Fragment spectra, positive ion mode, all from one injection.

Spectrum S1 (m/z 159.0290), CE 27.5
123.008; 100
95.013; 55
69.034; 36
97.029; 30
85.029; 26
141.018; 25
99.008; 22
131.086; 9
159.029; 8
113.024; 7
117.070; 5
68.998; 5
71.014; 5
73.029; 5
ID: Peaks explained: 97.029 C5H5O2+, 95.013 C5H3O2+, 85.029 C4H5O2+, 69.034 C4H5O+. Composition C6H7O5+; not identified further.
Ranked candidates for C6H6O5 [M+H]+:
- 2-(2-hydroxy-5-oxofuran-2-yl)acetic acid, O=C(O)CC1(O)C=CC(=O)O1, p=0.08
- 3-hydroxy-cis,cis-muconic acid, O=C(O)C=CC(O)=CC(=O)O, p=0.06
- something else, p=0.86

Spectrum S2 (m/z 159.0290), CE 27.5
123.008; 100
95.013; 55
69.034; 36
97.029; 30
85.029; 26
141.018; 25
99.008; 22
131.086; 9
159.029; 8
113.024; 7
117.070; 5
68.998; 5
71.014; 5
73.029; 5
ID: Peaks explained: 97.029 C5H5O2+, 95.013 C5H3O2+, 85.029 C4H5O2+, 69.034 C4H5O+. Composition C6H7O5+; not identified further.
Ranked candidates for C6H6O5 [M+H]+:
- 2-(2-hydroxy-5-oxofuran-2-yl)acetic acid, O=C(O)CC1(O)C=CC(=O)O1, p=0.08
- 3-hydroxy-cis,cis-muconic acid, O=C(O)C=CC(O)=CC(=O)O, p=0.06
- something else, p=0.86

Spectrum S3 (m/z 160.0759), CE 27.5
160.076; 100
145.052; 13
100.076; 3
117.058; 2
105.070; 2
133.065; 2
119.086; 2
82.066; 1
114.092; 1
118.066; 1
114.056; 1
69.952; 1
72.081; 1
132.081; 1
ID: Assigned ions: 133.065 C9H9O+, 105.070 C8H9+. Composition C10H10NO+; not identified further.
